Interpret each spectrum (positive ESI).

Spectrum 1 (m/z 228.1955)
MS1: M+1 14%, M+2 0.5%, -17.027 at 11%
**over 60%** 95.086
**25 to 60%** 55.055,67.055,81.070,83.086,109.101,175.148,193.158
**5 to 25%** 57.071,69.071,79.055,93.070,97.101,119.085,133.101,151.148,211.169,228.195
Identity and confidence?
Composition C13H26NO2+; not identified further. RT = 41 s Energy setting: 40.
Fragment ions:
  228.195 C13H26NO2+ precursor
  193.158 C13H21O+ loss of H2O + NH3
  175.148 C13H19+ loss of 2 H2O + NH3
  151.148 C11H19+ loss of C2H7NO2
  133.101 C10H13+ loss of C3H13NO2
  119.085 C9H11+
  109.101 C8H13+
  97.101 C7H13+
  95.086 C7H11+
  93.070 C7H9+
  83.086 C6H11+
  81.070 C6H9+
  79.055 C6H7+
  69.071 C5H9+
  67.055 C5H7+
  57.071 C4H9+
  55.055 C4H7+

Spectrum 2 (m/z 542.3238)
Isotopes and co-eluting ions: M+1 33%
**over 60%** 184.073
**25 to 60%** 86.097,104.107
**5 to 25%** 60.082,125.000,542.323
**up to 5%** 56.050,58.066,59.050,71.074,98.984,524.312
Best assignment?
lysophosphatidylcholine; LPC 20:5; C28H48NO7P; [M+H]+. RT = 52 s Energy setting: 40.
Fragment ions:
  542.323 C28H49NO7P+ precursor
  184.073 C5H15NO4P+
  125.000 C2H6O4P+
  104.107 C5H14NO+
  86.097 C5H12N+
  60.082 C3H10N+

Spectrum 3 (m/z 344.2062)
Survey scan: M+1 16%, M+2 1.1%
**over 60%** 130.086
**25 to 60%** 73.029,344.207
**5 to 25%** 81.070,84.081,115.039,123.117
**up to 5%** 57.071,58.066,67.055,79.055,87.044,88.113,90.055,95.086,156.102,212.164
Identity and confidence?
Composition C17H30NO6+; not identified further. RT = 39 s Energy setting: 40.
Fragment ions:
  344.207 C17H30NO6+ precursor
  130.086 C6H12NO2+
  123.117 C9H15+
  115.039 C5H7O3+
  84.081 C5H10N+
  81.070 C6H9+
  73.029 C3H5O2+
  58.066 C3H8N+

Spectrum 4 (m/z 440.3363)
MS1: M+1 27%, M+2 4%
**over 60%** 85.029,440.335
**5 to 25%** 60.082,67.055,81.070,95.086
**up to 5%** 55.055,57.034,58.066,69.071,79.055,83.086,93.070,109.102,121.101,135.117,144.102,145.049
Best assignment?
[M+H]+ of CAR 18:2;O, C25H45NO5 (rule-based lipid annotation). RT = 53 s Energy setting: 40.
Fragment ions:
  440.335 C25H46NO5+ precursor
  144.102 C7H14NO2+
  95.086 C7H11+
  85.029 C4H5O2+
  81.070 C6H9+
  67.055 C5H7+
  60.082 C3H10N+

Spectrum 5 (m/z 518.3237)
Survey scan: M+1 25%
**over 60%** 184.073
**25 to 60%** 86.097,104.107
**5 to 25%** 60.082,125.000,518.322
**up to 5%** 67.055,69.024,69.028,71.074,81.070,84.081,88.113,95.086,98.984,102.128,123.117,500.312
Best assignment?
[M+H]+ of LPC 18:3, C26H48NO7P (rule-based lipid annotation). RT = 54 s Energy setting: 40.
Fragment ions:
  518.322 C26H49NO7P+ precursor
  184.073 C5H15NO4P+
  125.000 C2H6O4P+
  104.107 C5H14NO+
  88.113 C5H14N+
  86.097 C5H12N+
  60.082 C3H10N+

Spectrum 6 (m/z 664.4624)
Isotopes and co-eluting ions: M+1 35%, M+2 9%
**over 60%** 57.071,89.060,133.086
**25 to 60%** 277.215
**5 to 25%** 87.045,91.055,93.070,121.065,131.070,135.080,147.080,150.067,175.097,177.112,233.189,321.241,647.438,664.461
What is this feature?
Level 3: related to the [M+NH4]+ ion of Nonoxynol-9, CCCCCCCCCc1ccc(OCCOCCOCCOCCOCCOCCOCCOCCOCCO)cc1, with +CH2O (+30.0106 Da). Ion C34H66NO11+, neutral C34H62O11. The formula is firmer than the structure. RT = 54 s Energy setting: 40.
Fragment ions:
  664.461 C34H66NO11+ precursor
  647.438 C34H63O11+ loss of NH3
  277.215 C18H29O2+
  177.112 C8H17O4+
  175.097 C8H15O4+
  147.080 C10H11O+
  135.080 C9H11O+
  133.086 C6H13O3+
  131.070 C6H11O3+
  121.065 C8H9O+
  93.070 C7H9+
  91.055 C7H7+
  89.060 C4H9O2+
  87.045 C4H7O2+
  57.071 C4H9+

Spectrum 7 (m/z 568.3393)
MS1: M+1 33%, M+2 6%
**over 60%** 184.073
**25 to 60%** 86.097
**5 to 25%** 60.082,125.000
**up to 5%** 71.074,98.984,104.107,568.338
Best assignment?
lysophosphatidylcholine; LPC 22:6; C30H50NO7P; [M+H]+. RT = 55 s Energy setting: 40.
Fragment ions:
  568.338 C30H51NO7P+ precursor
  184.073 C5H15NO4P+
  125.000 C2H6O4P+
  86.097 C5H12N+
  60.082 C3H10N+

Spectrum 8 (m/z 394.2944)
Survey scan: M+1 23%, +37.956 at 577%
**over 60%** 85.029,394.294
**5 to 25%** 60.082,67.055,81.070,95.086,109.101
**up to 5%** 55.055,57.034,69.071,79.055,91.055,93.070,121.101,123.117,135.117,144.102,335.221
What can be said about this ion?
CAR 16:3, C23H39NO4, [M+H]+; acylcarnitine by its class-specific fragments. The chain is known only by its carbons and double bonds. RT = 46 s Energy setting: 40.
Fragment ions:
  394.294 C23H40NO4+ precursor
  109.101 C8H13+
  95.086 C7H11+
  93.070 C7H9+
  85.029 C4H5O2+
  81.070 C6H9+
  79.055 C6H7+
  67.055 C5H7+
  60.082 C3H10N+

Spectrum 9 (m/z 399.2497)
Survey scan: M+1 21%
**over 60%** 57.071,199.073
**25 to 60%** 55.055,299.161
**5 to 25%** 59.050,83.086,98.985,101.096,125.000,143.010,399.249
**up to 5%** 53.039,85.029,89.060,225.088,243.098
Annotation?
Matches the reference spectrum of Tri(butoxyethyl)phosphate. Formula C18H39O7P, ion [M+H]+, structure C(COCCCC)OP(=O)(OCCOCCCC)OCCOCCCC. Belongs to Organic phosphoric acids and derivatives. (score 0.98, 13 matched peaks). RT = 56 s Energy setting: 40.
Fragment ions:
  399.249 C18H40O7P+ precursor
  299.161 C12H28O6P+
  225.088 C8H18O5P+
  199.073 C6H16O5P+
  143.010 C2H8O5P+
  125.000 C2H6O4P+
  101.096 C6H13O+
  98.985 H4O4P+
  89.060 C4H9O2+
  83.086 C6H11+
  59.050 C3H7O+
  57.071 C4H9+
  55.055 C4H7+
  53.039 C4H5+

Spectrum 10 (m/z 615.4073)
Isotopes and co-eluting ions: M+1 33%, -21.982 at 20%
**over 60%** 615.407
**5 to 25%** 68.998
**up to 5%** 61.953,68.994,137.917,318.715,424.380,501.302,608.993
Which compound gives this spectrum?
Not annotated. RT = 52 s Energy setting: 40.

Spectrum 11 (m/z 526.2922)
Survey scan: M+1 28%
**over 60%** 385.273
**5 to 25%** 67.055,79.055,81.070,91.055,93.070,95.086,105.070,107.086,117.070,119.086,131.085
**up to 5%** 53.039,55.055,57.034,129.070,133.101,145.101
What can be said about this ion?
[M+H]+ of LPE 22:6, C27H44NO7P (rule-based lipid annotation). RT = 57 s Energy setting: 40.
Fragment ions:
  131.085 C10H11+
  119.086 C9H11+
  117.070 C9H9+
  107.086 C8H11+
  105.070 C8H9+
  95.086 C7H11+
  93.070 C7H9+
  91.055 C7H7+
  81.070 C6H9+
  79.055 C6H7+
  67.055 C5H7+

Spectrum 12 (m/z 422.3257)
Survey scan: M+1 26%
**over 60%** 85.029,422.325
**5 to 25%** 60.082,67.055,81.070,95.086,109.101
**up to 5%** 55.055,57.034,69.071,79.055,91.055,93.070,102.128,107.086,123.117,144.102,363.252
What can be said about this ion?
CAR 18:3, C25H43NO4, [M+H]+; acylcarnitine by its class-specific fragments. RT = 54 s Energy setting: 40.
Fragment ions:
  422.325 C25H44NO4+ precursor
  109.101 C8H13+
  95.086 C7H11+
  85.029 C4H5O2+
  81.070 C6H9+
  79.055 C6H7+
  67.055 C5H7+
  60.082 C3H10N+

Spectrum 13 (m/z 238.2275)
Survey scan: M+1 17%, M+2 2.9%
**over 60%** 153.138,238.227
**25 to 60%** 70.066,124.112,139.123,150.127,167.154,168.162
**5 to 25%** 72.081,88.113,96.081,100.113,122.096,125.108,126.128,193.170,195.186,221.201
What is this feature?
Composition C14H28N3+; not identified further. RT = 44 s Energy setting: 40.
Fragment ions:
  238.227 C14H28N3+ precursor
  221.201 C14H25N2+ loss of NH3
  195.186 C12H23N2+ loss of C2H5N
  193.170 C12H21N2+ loss of C2H7N
  167.154 C10H19N2+ loss of C4H9N
  153.138 C9H17N2+ loss of C5H11N
  150.127 C10H16N+ loss of C4H12N2
  139.123 C8H15N2+ loss of C6H13N
  126.128 C8H16N+
  125.108 C7H13N2+
  124.112 C8H14N+
  122.096 C8H12N+
  100.113 C6H14N+
  96.081 C6H10N+
  88.113 C5H14N+
  72.081 C4H10N+
  70.066 C4H8N+

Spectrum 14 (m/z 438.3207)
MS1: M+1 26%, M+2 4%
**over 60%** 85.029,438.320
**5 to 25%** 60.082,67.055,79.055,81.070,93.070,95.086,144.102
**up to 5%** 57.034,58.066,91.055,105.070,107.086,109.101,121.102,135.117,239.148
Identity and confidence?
Level 3: CAR 18:3;O | C25H43NO5 | [M+H]+. RT = 47 s Energy setting: 40.
Fragment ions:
  438.320 C25H44NO5+ precursor
  144.102 C7H14NO2+
  95.086 C7H11+
  93.070 C7H9+
  85.029 C4H5O2+
  81.070 C6H9+
  79.055 C6H7+
  67.055 C5H7+
  60.082 C3H10N+

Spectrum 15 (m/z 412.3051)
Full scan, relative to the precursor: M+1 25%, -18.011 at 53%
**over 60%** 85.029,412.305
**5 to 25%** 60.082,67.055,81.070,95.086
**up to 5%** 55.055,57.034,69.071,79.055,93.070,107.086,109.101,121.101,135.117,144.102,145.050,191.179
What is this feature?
Lipid: CAR 16:2;O (C23H41NO5, [M+H]+). Only the carbons, unsaturation and extra oxygens of the chain are known. RT = 45 s Energy setting: 40.
Fragment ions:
  412.305 C23H42NO5+ precursor
  144.102 C7H14NO2+
  95.086 C7H11+
  93.070 C7H9+
  85.029 C4H5O2+
  81.070 C6H9+
  67.055 C5H7+
  60.082 C3H10N+

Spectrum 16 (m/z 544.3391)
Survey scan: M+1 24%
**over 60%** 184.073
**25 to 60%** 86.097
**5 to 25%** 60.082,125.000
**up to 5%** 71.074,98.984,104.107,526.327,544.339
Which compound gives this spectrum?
Level 3: LPC 20:4 | C28H50NO7P | [M+H]+. RT = 58 s Energy setting: 40.
Fragment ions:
  544.339 C28H51NO7P+ precursor
  184.073 C5H15NO4P+
  125.000 C2H6O4P+
  86.097 C5H12N+
  60.082 C3H10N+

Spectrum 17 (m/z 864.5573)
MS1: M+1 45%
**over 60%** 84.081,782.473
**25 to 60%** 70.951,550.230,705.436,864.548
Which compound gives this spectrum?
Unknown. RT = 48 s Energy setting: 40.

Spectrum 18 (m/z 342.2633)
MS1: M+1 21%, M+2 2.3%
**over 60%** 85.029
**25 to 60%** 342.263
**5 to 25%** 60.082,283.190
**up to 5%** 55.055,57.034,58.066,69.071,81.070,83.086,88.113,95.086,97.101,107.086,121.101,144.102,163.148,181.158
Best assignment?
[M+H]+ of CAR 12:1, C19H35NO4 (rule-based lipid annotation). RT = 41 s Energy setting: 40.
Fragment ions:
  342.263 C19H36NO4+ precursor
  283.190 C16H27O4+ loss of C3H9N
  85.029 C4H5O2+
  60.082 C3H10N+

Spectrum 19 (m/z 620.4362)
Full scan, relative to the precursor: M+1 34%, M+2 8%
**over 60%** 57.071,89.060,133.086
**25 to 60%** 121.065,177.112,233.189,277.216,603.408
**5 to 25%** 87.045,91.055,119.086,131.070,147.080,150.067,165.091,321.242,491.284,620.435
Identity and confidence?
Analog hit: Nonoxynol-9 | CCCCCCCCCc1ccc(OCCOCCOCCOCCOCCOCCOCCOCCOCCO)cc1 | [M+NH4]+ | delta -14.0157 | -CH2. Likely C32H58O10, observed as [M+NH4]+. Likely change: one CH2 fewer (demethylated form or lower homolog). The link is tentative. RT = 55 s Energy setting: 40.
Fragment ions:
  620.435 C32H62NO10+ precursor
  491.284 C24H43O10+
  321.242 C20H33O3+
  277.216 C18H29O2+
  177.112 C8H17O4+
  165.091 C10H13O2+
  147.080 C10H11O+
  133.086 C6H13O3+
  131.070 C6H11O3+
  121.065 C8H9O+
  119.086 C9H11+
  91.055 C7H7+
  89.060 C4H9O2+
  87.045 C4H7O2+
  57.071 C4H9+

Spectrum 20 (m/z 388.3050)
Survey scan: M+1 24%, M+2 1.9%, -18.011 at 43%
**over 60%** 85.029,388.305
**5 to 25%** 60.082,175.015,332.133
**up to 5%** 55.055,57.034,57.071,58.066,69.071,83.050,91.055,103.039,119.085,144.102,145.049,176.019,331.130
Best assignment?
acylcarnitine; CAR 14:0;O; C21H41NO5; [M+H]+. RT = 47 s Energy setting: 40.
Fragment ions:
  388.305 C21H42NO5+ precursor
  85.029 C4H5O2+
  60.082 C3H10N+

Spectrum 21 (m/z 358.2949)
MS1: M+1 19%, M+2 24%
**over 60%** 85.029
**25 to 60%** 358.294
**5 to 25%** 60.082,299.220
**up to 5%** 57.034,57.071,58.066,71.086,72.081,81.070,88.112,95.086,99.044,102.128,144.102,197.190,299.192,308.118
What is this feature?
Level 3: CAR 13:0 | C20H39NO4 | [M+H]+. Branching and the place of the chain on the backbone are not determined. RT = 50 s Energy setting: 40.
Fragment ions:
  358.294 C20H40NO4+ precursor
  85.029 C4H5O2+
  60.082 C3H10N+

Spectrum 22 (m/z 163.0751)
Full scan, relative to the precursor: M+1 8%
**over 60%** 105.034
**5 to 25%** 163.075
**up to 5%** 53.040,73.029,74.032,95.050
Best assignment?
Composition C10H11O2+; not identified further. Likely class: Benzene and substituted derivatives. RT = 52 s Energy setting: 40.
Fragment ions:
  163.075 C10H11O2+ precursor
  105.034 C7H5O+ loss of C3H6O

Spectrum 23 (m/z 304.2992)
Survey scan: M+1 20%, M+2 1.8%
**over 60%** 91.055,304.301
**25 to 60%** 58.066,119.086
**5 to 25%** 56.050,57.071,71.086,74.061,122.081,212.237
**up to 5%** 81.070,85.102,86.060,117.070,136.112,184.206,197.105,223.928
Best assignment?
Benzododecinium, CCCCCCCCCCCC[N+](C)(C)Cc1ccccc1 or a close isomer (C21H38N, [M]+). Likely class: Benzene and substituted derivatives. RT = 48 s Energy setting: 40.
Structure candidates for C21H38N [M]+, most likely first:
  Benzododecinium, CCCCCCCCCCCC[N+](C)(C)Cc1ccccc1, p=92%
  something else, p=8%
Fragment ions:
  304.301 C21H38N+ precursor
  212.237 C14H30N+ loss of C7H8
  119.086 C9H11+
  91.055 C7H7+
  71.086 C5H11+
  58.066 C3H8N+
  57.071 C4H9+
  56.050 C3H6N+

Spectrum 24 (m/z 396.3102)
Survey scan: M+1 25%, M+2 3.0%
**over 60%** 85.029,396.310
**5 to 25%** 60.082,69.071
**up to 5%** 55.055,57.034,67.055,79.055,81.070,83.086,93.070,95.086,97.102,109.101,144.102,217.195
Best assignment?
Level 3: CAR 16:2 | C23H41NO4 | [M+H]+. RT = 51 s Energy setting: 40.
Fragment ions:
  396.310 C23H42NO4+ precursor
  85.029 C4H5O2+
  81.070 C6H9+
  69.071 C5H9+
  60.082 C3H10N+

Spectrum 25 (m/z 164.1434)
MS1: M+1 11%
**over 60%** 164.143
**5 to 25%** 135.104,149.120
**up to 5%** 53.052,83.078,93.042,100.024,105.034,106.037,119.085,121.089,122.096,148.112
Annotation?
Likely formula C11H17N ([M+H]+, ion C11H18N+). RT = 45 s Energy setting: 40.
Fragment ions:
  164.143 C11H18N+ precursor
  149.120 C10H15N+•
  148.112 C10H14N+ loss of CH4
  135.104 C9H13N+•
  122.096 C8H12N+ loss of C3H6
  121.089 C8H11N+•
  119.085 C9H11+ loss of C2H7N

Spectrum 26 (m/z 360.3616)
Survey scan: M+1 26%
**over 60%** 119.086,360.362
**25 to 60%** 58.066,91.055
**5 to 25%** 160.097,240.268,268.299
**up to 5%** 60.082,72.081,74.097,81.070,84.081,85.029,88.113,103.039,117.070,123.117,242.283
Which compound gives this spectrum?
Likely formula C25H46N ([M]+, ion C25H46N+). Likely class: Benzene and substituted derivatives. RT = 37 s Energy setting: 40.
Structure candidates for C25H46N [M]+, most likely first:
  (4-ethylphenyl)methyl-dimethyl-tetradecylazanium, CCCCCCCCCCCCCC[N+](C)(C)Cc1ccc(CC)cc1, p=49%
  Cetalkonium, CCCCCCCCCCCCCCCC[N+](C)(C)Cc1ccccc1, p=13%
  something else, p=38%
Fragment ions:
  360.362 C25H46N+ precursor
  268.299 C18H38N+ loss of C7H8
  240.268 C16H34N+
  119.086 C9H11+
  117.070 C9H9+
  91.055 C7H7+
  88.113 C5H14N+
  84.081 C5H10N+
  58.066 C3H8N+

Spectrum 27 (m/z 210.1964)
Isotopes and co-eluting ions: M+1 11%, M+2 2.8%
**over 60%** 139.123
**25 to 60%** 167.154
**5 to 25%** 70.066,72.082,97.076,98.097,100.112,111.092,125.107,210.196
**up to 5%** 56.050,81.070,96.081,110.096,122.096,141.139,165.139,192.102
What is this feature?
Composition C12H24N3+; not identified further. RT = 43 s Energy setting: 40.
Fragment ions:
  210.196 C12H24N3+ precursor
  167.154 C10H19N2+ loss of C2H5N
  139.123 C8H15N2+ loss of C4H9N
  125.107 C7H13N2+ loss of C5H11N
  111.092 C6H11N2+ loss of C6H13N
  100.112 C6H14N+
  98.097 C6H12N+
  97.076 C5H9N2+
  72.082 C4H10N+
  70.066 C4H8N+

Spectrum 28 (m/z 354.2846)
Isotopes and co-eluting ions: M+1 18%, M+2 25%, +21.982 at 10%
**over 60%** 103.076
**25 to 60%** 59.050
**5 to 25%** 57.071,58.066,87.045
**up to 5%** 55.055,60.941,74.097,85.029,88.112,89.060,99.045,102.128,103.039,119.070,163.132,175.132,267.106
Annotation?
Likely formula C17H36O6 ([M+NH4]+, ion C17H40NO6+). Likely class: Organooxygen compounds. RT = 44 s Energy setting: 40.
Structure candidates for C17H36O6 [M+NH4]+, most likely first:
  CCCCOCCOCCOCOCCOCCOCCCC, p=28%
  something else, p=72%
Fragment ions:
  163.132 C8H19O3+
  103.076 C5H11O2+
  103.039 C4H7O3+
  87.045 C4H7O2+
  59.050 C3H7O+
  57.071 C4H9+

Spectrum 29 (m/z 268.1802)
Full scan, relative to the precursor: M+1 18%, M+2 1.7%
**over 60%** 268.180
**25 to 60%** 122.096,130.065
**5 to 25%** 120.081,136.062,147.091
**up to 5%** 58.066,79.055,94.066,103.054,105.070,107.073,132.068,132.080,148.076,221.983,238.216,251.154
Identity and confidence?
Likely formula C17H21N3 ([M+H]+, ion C17H22N3+). Likely class: Benzene and substituted derivatives. RT = 37 s Energy setting: 40.
Fragment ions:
  268.180 C17H22N3+ precursor
  251.154 C17H19N2+ loss of NH3
  147.091 C9H11N2+
  130.065 C9H8N+
  122.096 C8H12N+
  120.081 C8H10N+
  107.073 C7H9N+•
  105.070 C8H9+
  94.066 C6H8N+
  58.066 C3H8N+

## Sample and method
Organism or sample type: Mus musculus
Mass spectrometer: Thermo Q Exactive Plus Orbitrap
Study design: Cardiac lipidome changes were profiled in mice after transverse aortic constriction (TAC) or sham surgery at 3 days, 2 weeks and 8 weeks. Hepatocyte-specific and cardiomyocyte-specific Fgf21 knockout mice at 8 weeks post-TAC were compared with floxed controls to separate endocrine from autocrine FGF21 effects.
Run details: genotype: Fgf21 floxed control (wild type); method: positive ion mode, reversed phase C18; time: 3 days post-surgery; material: heart; treatment: sham surgery (control)
Dataset: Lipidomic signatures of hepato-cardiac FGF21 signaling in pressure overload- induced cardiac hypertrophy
